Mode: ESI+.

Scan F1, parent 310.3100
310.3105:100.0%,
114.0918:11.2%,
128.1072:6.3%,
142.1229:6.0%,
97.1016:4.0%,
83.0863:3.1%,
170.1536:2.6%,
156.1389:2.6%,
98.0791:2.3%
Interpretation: Likely formula C20H39NO ([M+H]+, ion C20H40NO+). Estimated probability 0.71. It comes off at 708 s.
Peak assignments: 83.0863: C6H11+ | 97.1016: C7H13+ | 114.0918: C6H12NO+ | 128.1072: C7H14NO+ | 142.1229: C8H16NO+ | 156.1389: C9H18NO+ | 170.1536: C10H20NO+ | 310.3105: C20H40NO+ precursor

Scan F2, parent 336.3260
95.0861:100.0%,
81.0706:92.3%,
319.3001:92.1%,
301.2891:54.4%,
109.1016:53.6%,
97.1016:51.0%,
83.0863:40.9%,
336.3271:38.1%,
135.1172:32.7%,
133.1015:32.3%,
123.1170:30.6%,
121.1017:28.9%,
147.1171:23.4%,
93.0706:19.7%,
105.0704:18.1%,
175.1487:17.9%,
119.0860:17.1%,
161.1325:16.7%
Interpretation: Ion formula C22H42NO+; adduct and structure open. Estimated probability 0.98. It comes off at 715 s.
Peak assignments: 81.0706: C6H9+ | 83.0863: C6H11+ | 93.0706: C7H9+ | 95.0861: C7H11+ | 97.1016: C7H13+ | 105.0704: C8H9+ | 109.1016: C8H13+ | 119.0860: C9H11+ | 121.1017: C9H13+ | 123.1170: C9H15+ | 133.1015: C10H13+ | 135.1172: C10H15+ | 147.1171: C11H15+ | 161.1325: C12H17+ | 175.1487: C13H19+ | 301.2891: C22H37+ loss of H2O + NH3 | 319.3001: C22H39O+ loss of NH3 | 336.3271: C22H42NO+ precursor

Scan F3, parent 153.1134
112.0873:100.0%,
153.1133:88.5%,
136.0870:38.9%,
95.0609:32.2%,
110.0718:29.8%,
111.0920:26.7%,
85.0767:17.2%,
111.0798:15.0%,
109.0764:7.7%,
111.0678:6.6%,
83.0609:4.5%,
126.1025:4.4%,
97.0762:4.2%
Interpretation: Ion formula C7H13N4+; adduct and structure open. Estimated probability 1.00. It comes off at 718 s.
Peak assignments: 83.0609: C4H7N2+ loss of C3H6N2 | 85.0767: C4H9N2+ loss of C3H4N2 | 95.0609: C5H7N2+ loss of C2H6N2 | 97.0762: C5H9N2+ loss of C2H4N2 | 109.0764: C6H9N2+ loss of CH4N2 | 110.0718: C5H8N3+ loss of C2H5N | 111.0678: C4H7N4+ loss of C3H6 | 111.0920: C6H11N2+ loss of CH2N2 | 112.0873: C5H10N3+ loss of C2H3N | 126.1025: C6H12N3+ loss of HCN | 136.0870: C7H10N3+ loss of NH3 | 153.1133: C7H13N4+ precursor

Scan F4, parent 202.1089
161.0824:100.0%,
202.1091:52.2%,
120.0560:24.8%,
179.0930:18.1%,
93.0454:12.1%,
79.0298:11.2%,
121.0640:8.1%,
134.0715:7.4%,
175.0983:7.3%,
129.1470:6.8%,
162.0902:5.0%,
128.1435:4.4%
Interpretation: Ion formula C10H12N5+; adduct and structure open. Estimated probability 0.99. It comes off at 700 s.
Peak assignments: 79.0298: C4H3N2+ | 93.0454: C5H5N2+ | 120.0560: C6H6N3+ loss of C4H6N2 | 134.0715: C7H8N3+ loss of C3H4N2 | 161.0824: C8H9N4+ loss of C2H3N | 175.0983: C9H11N4+ loss of HCN | 202.1091: C10H12N5+ precursor

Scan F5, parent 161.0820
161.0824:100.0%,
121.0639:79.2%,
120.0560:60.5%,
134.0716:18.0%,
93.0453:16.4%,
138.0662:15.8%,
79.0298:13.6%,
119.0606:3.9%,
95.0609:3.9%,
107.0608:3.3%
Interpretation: Ion formula C8H9N4+; adduct and structure open. Estimated probability 1.00. It comes off at 718 s.
Peak assignments: 79.0298: C4H3N2+ loss of C4H6N2 | 93.0453: C5H5N2+ loss of C3H4N2 | 95.0609: C5H7N2+ loss of C3H2N2 | 107.0608: C6H7N2+ loss of C2H2N2 | 119.0606: C7H7N2+ loss of CH2N2 | 120.0560: C6H6N3+ loss of C2H3N | 121.0639: C6H7N3+• | 134.0716: C7H8N3+ loss of HCN | 161.0824: C8H9N4+ precursor

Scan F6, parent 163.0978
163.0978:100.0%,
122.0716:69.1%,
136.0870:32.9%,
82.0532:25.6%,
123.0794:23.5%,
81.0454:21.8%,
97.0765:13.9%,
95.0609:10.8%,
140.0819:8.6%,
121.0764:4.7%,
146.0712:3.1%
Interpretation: Ion formula C8H11N4+; adduct and structure open. Estimated probability 1.00. It comes off at 718 s.
Peak assignments: 81.0454: C4H5N2+ loss of C4H6N2 | 95.0609: C5H7N2+ loss of C3H4N2 | 97.0765: C5H9N2+ loss of C3H2N2 | 121.0764: C7H9N2+ loss of CH2N2 | 122.0716: C6H8N3+ loss of C2H3N | 123.0794: C6H9N3+• | 136.0870: C7H10N3+ loss of HCN | 146.0712: C8H8N3+ loss of NH3 | 163.0978: C8H11N4+ precursor

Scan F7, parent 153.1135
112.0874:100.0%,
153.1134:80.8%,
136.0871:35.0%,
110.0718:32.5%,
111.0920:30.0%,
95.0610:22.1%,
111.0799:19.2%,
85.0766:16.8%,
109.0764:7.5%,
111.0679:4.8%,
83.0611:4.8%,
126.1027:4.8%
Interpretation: Ion formula C7H13N4+; adduct and structure open. Estimated probability 1.00. It comes off at 697 s.
Peak assignments: 83.0611: C4H7N2+ loss of C3H6N2 | 85.0766: C4H9N2+ loss of C3H4N2 | 95.0610: C5H7N2+ loss of C2H6N2 | 109.0764: C6H9N2+ loss of CH4N2 | 110.0718: C5H8N3+ loss of C2H5N | 111.0920: C6H11N2+ loss of CH2N2 | 112.0874: C5H10N3+ loss of C2H3N | 126.1027: C6H12N3+ loss of HCN | 136.0871: C7H10N3+ loss of NH3 | 153.1134: C7H13N4+ precursor

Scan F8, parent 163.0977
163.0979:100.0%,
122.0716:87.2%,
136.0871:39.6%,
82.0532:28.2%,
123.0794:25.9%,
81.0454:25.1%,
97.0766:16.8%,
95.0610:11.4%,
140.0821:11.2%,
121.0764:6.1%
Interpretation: Ion formula C8H11N4+; adduct and structure open. Estimated probability 1.00. It comes off at 707 s.
Peak assignments: 81.0454: C4H5N2+ loss of C4H6N2 | 95.0610: C5H7N2+ loss of C3H4N2 | 97.0766: C5H9N2+ loss of C3H2N2 | 121.0764: C7H9N2+ loss of CH2N2 | 122.0716: C6H8N3+ loss of C2H3N | 123.0794: C6H9N3+• | 136.0871: C7H10N3+ loss of HCN | 163.0979: C8H11N4+ precursor

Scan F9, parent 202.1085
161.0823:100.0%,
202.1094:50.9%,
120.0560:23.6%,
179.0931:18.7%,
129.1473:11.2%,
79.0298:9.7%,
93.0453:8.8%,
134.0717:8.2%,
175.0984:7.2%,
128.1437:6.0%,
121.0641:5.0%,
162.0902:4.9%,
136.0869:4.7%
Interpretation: Ion formula C10H12N5+; adduct and structure open. Estimated probability 0.99. It comes off at 711 s.
Peak assignments: 79.0298: C4H3N2+ | 93.0453: C5H5N2+ | 120.0560: C6H6N3+ loss of C4H6N2 | 134.0717: C7H8N3+ loss of C3H4N2 | 136.0869: C7H10N3+ loss of C3H2N2 | 161.0823: C8H9N4+ loss of C2H3N | 175.0984: C9H11N4+ loss of HCN | 202.1094: C10H12N5+ precursor

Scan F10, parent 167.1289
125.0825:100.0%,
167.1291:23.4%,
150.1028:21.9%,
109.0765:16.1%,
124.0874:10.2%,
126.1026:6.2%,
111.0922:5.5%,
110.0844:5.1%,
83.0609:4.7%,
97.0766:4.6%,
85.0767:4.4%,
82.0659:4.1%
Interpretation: Likely formula C8H14N4 ([M+H]+, ion C8H15N4+). Estimated probability 0.89. It comes off at 711 s.
Peak assignments: 82.0659: C5H8N+ loss of C3H7N3 | 83.0609: C4H7N2+ loss of C4H8N2 | 85.0767: C4H9N2+ loss of C4H6N2 | 97.0766: C5H9N2+ loss of C3H6N2 | 109.0765: C6H9N2+ loss of C2H6N2 | 111.0922: C6H11N2+ loss of C2H4N2 | 124.0874: C6H10N3+ loss of C2H5N | 125.0825: C5H9N4+ loss of C3H6 | 126.1026: C6H12N3+ loss of C2H3N | 150.1028: C8H12N3+ loss of NH3 | 167.1291: C8H15N4+ precursor

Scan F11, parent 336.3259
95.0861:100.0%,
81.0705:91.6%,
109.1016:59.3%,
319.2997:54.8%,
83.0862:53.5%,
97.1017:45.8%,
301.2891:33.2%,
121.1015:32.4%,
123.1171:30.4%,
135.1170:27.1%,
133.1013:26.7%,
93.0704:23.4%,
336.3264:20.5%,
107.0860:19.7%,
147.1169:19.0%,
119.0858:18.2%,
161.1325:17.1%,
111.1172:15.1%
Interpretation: Likely formula C22H41NO ([M+H]+, ion C22H42NO+). Estimated probability 0.95. It comes off at 734 s.
Peak assignments: 81.0705: C6H9+ | 83.0862: C6H11+ | 93.0704: C7H9+ | 95.0861: C7H11+ | 97.1017: C7H13+ | 107.0860: C8H11+ | 109.1016: C8H13+ | 111.1172: C8H15+ | 119.0858: C9H11+ | 121.1015: C9H13+ | 123.1171: C9H15+ | 133.1013: C10H13+ | 135.1170: C10H15+ | 147.1169: C11H15+ | 161.1325: C12H17+ | 301.2891: C22H37+ loss of H2O + NH3 | 319.2997: C22H39O+ loss of NH3 | 336.3264: C22H42NO+ precursor

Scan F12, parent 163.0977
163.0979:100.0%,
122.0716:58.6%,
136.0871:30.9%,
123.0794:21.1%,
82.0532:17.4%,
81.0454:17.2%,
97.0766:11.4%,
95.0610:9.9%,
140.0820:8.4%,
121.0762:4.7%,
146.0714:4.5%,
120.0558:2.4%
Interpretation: Ion formula C8H11N4+; adduct and structure open. Estimated probability 1.00. It comes off at 724 s.
Peak assignments: 81.0454: C4H5N2+ loss of C4H6N2 | 95.0610: C5H7N2+ loss of C3H4N2 | 97.0766: C5H9N2+ loss of C3H2N2 | 120.0558: C6H6N3+ loss of C2H5N | 121.0762: C7H9N2+ loss of CH2N2 | 122.0716: C6H8N3+ loss of C2H3N | 123.0794: C6H9N3+• | 136.0871: C7H10N3+ loss of HCN | 146.0714: C8H8N3+ loss of NH3 | 163.0979: C8H11N4+ precursor

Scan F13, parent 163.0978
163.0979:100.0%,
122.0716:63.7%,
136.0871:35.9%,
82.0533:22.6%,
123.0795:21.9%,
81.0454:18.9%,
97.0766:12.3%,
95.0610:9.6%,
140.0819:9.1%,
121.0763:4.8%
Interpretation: Ion formula C8H11N4+; adduct and structure open. Estimated probability 1.00. It comes off at 730 s.
Peak assignments: 81.0454: C4H5N2+ loss of C4H6N2 | 95.0610: C5H7N2+ loss of C3H4N2 | 97.0766: C5H9N2+ loss of C3H2N2 | 121.0763: C7H9N2+ loss of CH2N2 | 122.0716: C6H8N3+ loss of C2H3N | 123.0795: C6H9N3+• | 136.0871: C7H10N3+ loss of HCN | 163.0979: C8H11N4+ precursor

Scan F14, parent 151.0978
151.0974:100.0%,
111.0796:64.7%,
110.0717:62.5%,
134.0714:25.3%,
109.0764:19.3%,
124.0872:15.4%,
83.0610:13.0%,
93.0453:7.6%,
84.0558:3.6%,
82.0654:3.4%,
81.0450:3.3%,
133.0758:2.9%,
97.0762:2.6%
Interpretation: Ion formula C7H11N4+; adduct and structure open. Estimated probability 0.99. It comes off at 732 s.
Peak assignments: 81.0450: C4H5N2+ loss of C3H6N2 | 82.0654: C5H8N+ loss of C2H3N3 | 83.0610: C4H7N2+ loss of C3H4N2 | 84.0558: C3H6N3+ loss of C4H5N | 93.0453: C5H5N2+ loss of C2H6N2 | 97.0762: C5H9N2+ loss of C2H2N2 | 109.0764: C6H9N2+ loss of CH2N2 | 110.0717: C5H8N3+ loss of C2H3N | 124.0872: C6H10N3+ loss of HCN | 134.0714: C7H8N3+ loss of NH3 | 151.0974: C7H11N4+ precursor

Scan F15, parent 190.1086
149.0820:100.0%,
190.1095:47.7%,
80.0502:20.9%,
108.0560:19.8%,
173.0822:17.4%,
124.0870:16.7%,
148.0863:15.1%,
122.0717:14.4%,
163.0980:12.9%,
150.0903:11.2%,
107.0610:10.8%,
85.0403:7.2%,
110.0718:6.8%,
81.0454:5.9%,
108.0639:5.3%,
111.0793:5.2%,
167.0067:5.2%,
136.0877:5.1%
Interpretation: Ion formula C9H12N5+; adduct and structure open. Estimated probability 0.99. It comes off at 703 s.
Peak assignments: 80.0502: C5H6N+ | 81.0454: C4H5N2+ | 107.0610: C6H7N2+ loss of C3H5N3 | 108.0560: C5H6N3+ loss of C4H6N2 | 110.0718: C5H8N3+ loss of C4H4N2 | 122.0717: C6H8N3+ loss of C3H4N2 | 124.0870: C6H10N3+ loss of C3H2N2 | 136.0877: C7H10N3+ loss of C2H2N2 | 149.0820: C7H9N4+ loss of C2H3N | 150.0903: C7H10N4+• | 163.0980: C8H11N4+ loss of HCN | 173.0822: C9H9N4+ loss of NH3 | 190.1095: C9H12N5+ precursor

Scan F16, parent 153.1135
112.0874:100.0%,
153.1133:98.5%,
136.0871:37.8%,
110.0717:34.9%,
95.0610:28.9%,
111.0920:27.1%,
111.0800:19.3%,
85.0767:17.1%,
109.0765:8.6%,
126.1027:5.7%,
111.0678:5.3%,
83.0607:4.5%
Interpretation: Ion formula C7H13N4+; adduct and structure open. Estimated probability 1.00. It comes off at 708 s.
Peak assignments: 83.0607: C4H7N2+ loss of C3H6N2 | 85.0767: C4H9N2+ loss of C3H4N2 | 95.0610: C5H7N2+ loss of C2H6N2 | 109.0765: C6H9N2+ loss of CH4N2 | 110.0717: C5H8N3+ loss of C2H5N | 111.0678: C4H7N4+ loss of C3H6 | 111.0920: C6H11N2+ loss of CH2N2 | 112.0874: C5H10N3+ loss of C2H3N | 126.1027: C6H12N3+ loss of HCN | 136.0871: C7H10N3+ loss of NH3 | 153.1133: C7H13N4+ precursor

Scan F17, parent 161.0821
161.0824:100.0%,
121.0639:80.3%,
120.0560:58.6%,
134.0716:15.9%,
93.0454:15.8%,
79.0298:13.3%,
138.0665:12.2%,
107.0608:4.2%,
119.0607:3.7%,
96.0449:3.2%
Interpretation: Ion formula C8H9N4+; adduct and structure open. Estimated probability 1.00. It comes off at 731 s.
Peak assignments: 79.0298: C4H3N2+ loss of C4H6N2 | 93.0454: C5H5N2+ loss of C3H4N2 | 107.0608: C6H7N2+ loss of C2H2N2 | 119.0607: C7H7N2+ loss of CH2N2 | 120.0560: C6H6N3+ loss of C2H3N | 121.0639: C6H7N3+• | 134.0716: C7H8N3+ loss of HCN | 161.0824: C8H9N4+ precursor

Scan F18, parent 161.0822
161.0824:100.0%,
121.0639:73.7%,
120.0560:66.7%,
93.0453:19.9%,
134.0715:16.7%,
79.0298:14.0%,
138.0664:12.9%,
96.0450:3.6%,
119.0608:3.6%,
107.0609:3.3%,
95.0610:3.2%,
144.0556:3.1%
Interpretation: Ion formula C8H9N4+; adduct and structure open. Estimated probability 1.00. It comes off at 707 s.
Peak assignments: 79.0298: C4H3N2+ loss of C4H6N2 | 93.0453: C5H5N2+ loss of C3H4N2 | 95.0610: C5H7N2+ loss of C3H2N2 | 107.0609: C6H7N2+ loss of C2H2N2 | 119.0608: C7H7N2+ loss of CH2N2 | 120.0560: C6H6N3+ loss of C2H3N | 121.0639: C6H7N3+• | 134.0715: C7H8N3+ loss of HCN | 144.0556: C8H6N3+ loss of NH3 | 161.0824: C8H9N4+ precursor

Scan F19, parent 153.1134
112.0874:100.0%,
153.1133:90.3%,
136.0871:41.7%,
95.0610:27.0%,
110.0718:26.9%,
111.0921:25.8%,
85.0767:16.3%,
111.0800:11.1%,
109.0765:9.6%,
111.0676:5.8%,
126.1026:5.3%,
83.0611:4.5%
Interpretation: Ion formula C7H13N4+; adduct and structure open. Estimated probability 1.00. It comes off at 732 s.
Peak assignments: 83.0611: C4H7N2+ loss of C3H6N2 | 85.0767: C4H9N2+ loss of C3H4N2 | 95.0610: C5H7N2+ loss of C2H6N2 | 109.0765: C6H9N2+ loss of CH4N2 | 110.0718: C5H8N3+ loss of C2H5N | 111.0676: C4H7N4+ loss of C3H6 | 111.0921: C6H11N2+ loss of CH2N2 | 112.0874: C5H10N3+ loss of C2H3N | 126.1026: C6H12N3+ loss of HCN | 136.0871: C7H10N3+ loss of NH3 | 153.1133: C7H13N4+ precursor

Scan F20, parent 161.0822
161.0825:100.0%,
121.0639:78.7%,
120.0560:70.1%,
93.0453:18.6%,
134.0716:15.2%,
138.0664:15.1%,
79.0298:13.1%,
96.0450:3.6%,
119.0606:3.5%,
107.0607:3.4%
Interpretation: Ion formula C8H9N4+; adduct and structure open. Estimated probability 1.00. It comes off at 696 s.
Peak assignments: 79.0298: C4H3N2+ loss of C4H6N2 | 93.0453: C5H5N2+ loss of C3H4N2 | 107.0607: C6H7N2+ loss of C2H2N2 | 119.0606: C7H7N2+ loss of CH2N2 | 120.0560: C6H6N3+ loss of C2H3N | 121.0639: C6H7N3+• | 134.0716: C7H8N3+ loss of HCN | 161.0825: C8H9N4+ precursor

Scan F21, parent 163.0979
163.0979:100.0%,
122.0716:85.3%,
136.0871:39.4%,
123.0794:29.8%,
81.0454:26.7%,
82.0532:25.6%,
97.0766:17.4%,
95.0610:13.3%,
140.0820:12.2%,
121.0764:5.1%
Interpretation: Ion formula C8H11N4+; adduct and structure open. Estimated probability 1.00. It comes off at 700 s.
Peak assignments: 81.0454: C4H5N2+ loss of C4H6N2 | 95.0610: C5H7N2+ loss of C3H4N2 | 97.0766: C5H9N2+ loss of C3H2N2 | 121.0764: C7H9N2+ loss of CH2N2 | 122.0716: C6H8N3+ loss of C2H3N | 123.0794: C6H9N3+• | 136.0871: C7H10N3+ loss of HCN | 163.0979: C8H11N4+ precursor

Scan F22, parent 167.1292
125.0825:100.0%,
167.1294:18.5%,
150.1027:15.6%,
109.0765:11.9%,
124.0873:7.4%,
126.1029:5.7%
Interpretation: Likely formula C8H14N4 ([M+H]+, ion C8H15N4+). Estimated probability 0.89. It comes off at 695 s.
Peak assignments: 109.0765: C6H9N2+ loss of C2H6N2 | 124.0873: C6H10N3+ loss of C2H5N | 125.0825: C5H9N4+ loss of C3H6 | 126.1029: C6H12N3+ loss of C2H3N | 150.1027: C8H12N3+ loss of NH3 | 167.1294: C8H15N4+ precursor

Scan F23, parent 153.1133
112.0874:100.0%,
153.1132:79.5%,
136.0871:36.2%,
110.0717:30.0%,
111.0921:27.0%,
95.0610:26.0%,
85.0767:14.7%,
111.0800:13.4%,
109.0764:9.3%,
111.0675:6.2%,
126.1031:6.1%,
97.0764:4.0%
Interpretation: Ion formula C7H13N4+; adduct and structure open. Estimated probability 1.00. It comes off at 726 s.
Peak assignments: 85.0767: C4H9N2+ loss of C3H4N2 | 95.0610: C5H7N2+ loss of C2H6N2 | 97.0764: C5H9N2+ loss of C2H4N2 | 109.0764: C6H9N2+ loss of CH4N2 | 110.0717: C5H8N3+ loss of C2H5N | 111.0675: C4H7N4+ loss of C3H6 | 111.0921: C6H11N2+ loss of CH2N2 | 112.0874: C5H10N3+ loss of C2H3N | 126.1031: C6H12N3+ loss of HCN | 136.0871: C7H10N3+ loss of NH3 | 153.1132: C7H13N4+ precursor

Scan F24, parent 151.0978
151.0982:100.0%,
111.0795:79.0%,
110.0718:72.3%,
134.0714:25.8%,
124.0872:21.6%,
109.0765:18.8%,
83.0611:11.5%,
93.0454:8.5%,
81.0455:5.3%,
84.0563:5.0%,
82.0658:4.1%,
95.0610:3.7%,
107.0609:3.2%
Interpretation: Ion formula C7H11N4+; adduct and structure open. Estimated probability 0.99. It comes off at 718 s.
Peak assignments: 81.0455: C4H5N2+ loss of C3H6N2 | 82.0658: C5H8N+ loss of C2H3N3 | 83.0611: C4H7N2+ loss of C3H4N2 | 84.0563: C3H6N3+ loss of C4H5N | 93.0454: C5H5N2+ loss of C2H6N2 | 95.0610: C5H7N2+ loss of C2H4N2 | 107.0609: C6H7N2+ loss of CH4N2 | 109.0765: C6H9N2+ loss of CH2N2 | 110.0718: C5H8N3+ loss of C2H3N | 124.0872: C6H10N3+ loss of HCN | 134.0714: C7H8N3+ loss of NH3 | 151.0982: C7H11N4+ precursor

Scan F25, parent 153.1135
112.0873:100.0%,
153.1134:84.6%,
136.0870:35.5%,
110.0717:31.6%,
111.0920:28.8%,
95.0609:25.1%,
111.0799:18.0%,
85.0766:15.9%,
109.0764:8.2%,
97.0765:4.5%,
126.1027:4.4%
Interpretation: Ion formula C7H13N4+; adduct and structure open. Estimated probability 1.00. It comes off at 702 s.
Peak assignments: 85.0766: C4H9N2+ loss of C3H4N2 | 95.0609: C5H7N2+ loss of C2H6N2 | 97.0765: C5H9N2+ loss of C2H4N2 | 109.0764: C6H9N2+ loss of CH4N2 | 110.0717: C5H8N3+ loss of C2H5N | 111.0920: C6H11N2+ loss of CH2N2 | 112.0873: C5H10N3+ loss of C2H3N | 126.1027: C6H12N3+ loss of HCN | 136.0870: C7H10N3+ loss of NH3 | 153.1134: C7H13N4+ precursor

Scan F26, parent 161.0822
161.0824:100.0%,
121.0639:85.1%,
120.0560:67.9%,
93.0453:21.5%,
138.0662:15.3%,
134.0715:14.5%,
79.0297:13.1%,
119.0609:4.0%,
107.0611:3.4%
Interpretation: Ion formula C8H9N4+; adduct and structure open. Estimated probability 1.00. It comes off at 713 s.
Peak assignments: 79.0297: C4H3N2+ loss of C4H6N2 | 93.0453: C5H5N2+ loss of C3H4N2 | 107.0611: C6H7N2+ loss of C2H2N2 | 119.0609: C7H7N2+ loss of CH2N2 | 120.0560: C6H6N3+ loss of C2H3N | 121.0639: C6H7N3+• | 134.0715: C7H8N3+ loss of HCN | 161.0824: C8H9N4+ precursor

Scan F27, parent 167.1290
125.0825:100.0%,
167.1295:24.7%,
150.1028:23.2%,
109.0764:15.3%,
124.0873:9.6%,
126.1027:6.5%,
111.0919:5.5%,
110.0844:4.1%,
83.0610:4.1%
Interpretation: Likely formula C8H14N4 ([M+H]+, ion C8H15N4+). Estimated probability 0.89. It comes off at 719 s.
Peak assignments: 83.0610: C4H7N2+ loss of C4H8N2 | 109.0764: C6H9N2+ loss of C2H6N2 | 111.0919: C6H11N2+ loss of C2H4N2 | 124.0873: C6H10N3+ loss of C2H5N | 125.0825: C5H9N4+ loss of C3H6 | 126.1027: C6H12N3+ loss of C2H3N | 150.1028: C8H12N3+ loss of NH3 | 167.1295: C8H15N4+ precursor

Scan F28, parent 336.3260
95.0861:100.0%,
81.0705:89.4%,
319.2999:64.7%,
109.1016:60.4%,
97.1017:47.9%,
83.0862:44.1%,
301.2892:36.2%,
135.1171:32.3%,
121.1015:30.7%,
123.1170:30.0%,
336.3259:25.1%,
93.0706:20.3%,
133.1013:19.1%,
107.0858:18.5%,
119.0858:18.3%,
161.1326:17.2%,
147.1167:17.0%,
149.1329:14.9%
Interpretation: Likely formula C22H41NO ([M+H]+, ion C22H42NO+). Estimated probability 0.95. It comes off at 705 s.
Peak assignments: 81.0705: C6H9+ | 83.0862: C6H11+ | 93.0706: C7H9+ | 95.0861: C7H11+ | 97.1017: C7H13+ | 107.0858: C8H11+ | 109.1016: C8H13+ | 119.0858: C9H11+ | 121.1015: C9H13+ | 123.1170: C9H15+ | 133.1013: C10H13+ | 135.1171: C10H15+ | 147.1167: C11H15+ | 149.1329: C11H17+ | 161.1326: C12H17+ | 301.2892: C22H37+ loss of H2O + NH3 | 319.2999: C22H39O+ loss of NH3 | 336.3259: C22H42NO+ precursor

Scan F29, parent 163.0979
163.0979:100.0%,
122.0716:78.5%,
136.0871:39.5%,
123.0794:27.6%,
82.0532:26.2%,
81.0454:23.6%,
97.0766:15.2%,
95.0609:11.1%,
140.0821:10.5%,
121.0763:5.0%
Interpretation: Ion formula C8H11N4+; adduct and structure open. Estimated probability 1.00. It comes off at 712 s.
Peak assignments: 81.0454: C4H5N2+ loss of C4H6N2 | 95.0609: C5H7N2+ loss of C3H4N2 | 97.0766: C5H9N2+ loss of C3H2N2 | 121.0763: C7H9N2+ loss of CH2N2 | 122.0716: C6H8N3+ loss of C2H3N | 123.0794: C6H9N3+• | 136.0871: C7H10N3+ loss of HCN | 163.0979: C8H11N4+ precursor

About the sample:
Source given for the study: environmental samples
MS platform: Q Exactive
Preparation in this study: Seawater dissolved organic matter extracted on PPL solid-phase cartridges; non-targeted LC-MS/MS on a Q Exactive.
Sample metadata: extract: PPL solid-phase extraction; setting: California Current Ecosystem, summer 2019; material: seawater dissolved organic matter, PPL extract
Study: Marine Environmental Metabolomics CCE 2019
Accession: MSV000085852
